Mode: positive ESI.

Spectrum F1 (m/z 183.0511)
Abundant: 183.051 [precursor]
Less abundant: 126.030 [C4H4N3O2+ (C2H3NO lost)], 155.056 [C5H7N4O2+ (CO lost)]
Low abundance: 70.040, 87.044 [C4H7O2+ (C2N4O lost)], 89.060, 96.042, 98.035 [C3H4N3O+ (C3H3NO2 lost)], 103.039, 107.070, 109.050, 113.964, 118.055, 119.049, 119.070, 123.044, 124.076, 131.974, 133.053, 136.076, 137.071, 137.079, 140.045 [C5H6N3O2+ (HNCO lost)], 147.044, 151.063, 152.009, 159.050, 160.052, 165.054, 165.066, 165.102, 166.048, 167.044, 177.043, 177.061, 178.062
-> Likely formula C6H6N4O3 ([M+H]+, ion C6H7N4O3+). Elutes at 0.4 min.
Structure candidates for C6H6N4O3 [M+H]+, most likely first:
- 1-methyluric acid, Cn1c(=O)[nH]c2[nH]c(=O)[nH]c2c1=O: 0.25
- CN1C(=O)NC(=N)C(=NC=O)C1=O: 0.04
- other: 0.71

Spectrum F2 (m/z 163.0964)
Abundant: 87.044 [C4H7O2+ (C3H8O2 lost)]
Less abundant: 55.018 [C3H3O+], 59.050 [C3H7O+], 89.060 [C4H9O2+ (C3H6O2 lost)], 131.054
Low abundance: 56.965, 67.055, 69.034 [C4H5O+ (C3H10O3 lost)], 75.044, 77.060, 84.960, 85.028, 85.065, 88.047, 90.042, 95.049 [C6H7O+ (CH8O3 lost)], 99.044, 100.024, 100.039, 100.076, 101.079, 102.055, 102.080, 103.075 [C5H11O2+ (C2H4O2 lost)], 117.055 [C5H9O3+ (C2H6O lost)], 118.035, 122.048, 133.055, 140.059, 142.061, 143.060, 148.046, 149.066, 151.065, 158.066, 161.066
-> Likely formula C7H14O4 ([M+H]+, ion C7H15O4+). Elutes at 0.5 min.

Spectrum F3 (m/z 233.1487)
Abundant: 74.060 [C3H8NO+]
Less abundant: 85.028 [C4H5O2+], 86.060 [C4H8NO+], 86.096 [C5H12N+], 132.102 [C6H14NO2+], 139.052, 187.144 [C9H19N2O2+ (CH2O2 lost)]
Low abundance: 56.050 [C3H6N+], 56.965, 58.066, 69.070 [C5H9+], 84.045 [C4H6NO+], 84.960, 87.044 [C4H7O2+], 87.100, 100.076 [C5H10NO+], 101.071 [C4H9N2O+], 104.071 [C4H10NO2+], 126.044, 128.107 [C7H14NO+], 130.050, 145.134 [C7H17N2O+ (C3H4O3 lost)], 148.056, 163.028, 173.083, 176.938, 187.028, 193.016, 198.113, 205.039, 207.054, 211.027, 215.083, 215.138 [C10H19N2O3+ (H2O lost)], 216.124, 233.148 [precursor]
-> Likely formula C10H20N2O4 ([M+H]+, ion C10H21N2O4+). Class: Carboxylic acids and derivatives. Elutes at 0.6 min.

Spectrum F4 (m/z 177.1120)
Abundant: 89.060 [C4H9O2+ (C4H8O2 lost)]
Less abundant: 131.019
Low abundance: 55.019, 55.055, 56.965, 72.045, 87.044, 95.049 [C6H7O+ (C2H10O3 lost)], 100.024, 103.039, 109.050 [C3H9O4+ (C5H8 lost)], 116.070, 118.055, 126.044, 128.950, 129.040, 130.065, 131.055, 133.075, 133.085, 144.027, 145.024, 149.012, 149.030, 149.048, 149.067, 151.061, 153.032, 154.034, 159.051, 165.032, 166.029, 166.039, 172.045, 173.028, 174.036
-> The ion is C8H17O4+. Elutes at 0.5 min.

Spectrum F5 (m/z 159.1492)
Abundant: 86.096 [C5H12N+ (C3H7NO lost)]
Less abundant: 100.076 [C5H10NO+ (C3H9N lost)], 131.055, 142.123 [C8H16NO+ (NH3 lost)], 149.066, 159.149 [precursor]
Low abundance: 55.055, 57.034 [C3H5O+], 58.066, 60.081, 68.982, 69.070 [C5H9+ (C3H10N2O lost)], 73.065, 74.060, 84.081, 86.060 [C4H8NO+ (C4H11N lost)], 86.993, 87.100, 96.042, 99.092 [C5H11N2+ (C3H8O lost)], 101.060, 101.079, 103.024, 103.123 [C5H15N2+ (C3H4O lost)], 105.003, 113.964, 117.102 [C5H13N2O+ (C3H6 lost)], 119.019, 128.019, 129.040, 131.018, 132.057, 143.126, 145.022, 147.050, 150.067
-> Likely formula C8H18N2O ([M+H]+, ion C8H19N2O+). Elutes at 0.4 min.
Structure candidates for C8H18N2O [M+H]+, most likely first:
- C3:0 Cadaverine, CCC(=O)NCCCCCN: 0.36
- other: 0.64

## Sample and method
Organism: Homo sapiens
Acquired on: Q Exactive
Study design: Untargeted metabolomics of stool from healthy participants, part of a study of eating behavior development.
Sample: material: stool; clinical group: healthy; extract: ethanol-water (9:1); method: C18 RP-UHPLC, Q Exactive, positive mode
Dataset: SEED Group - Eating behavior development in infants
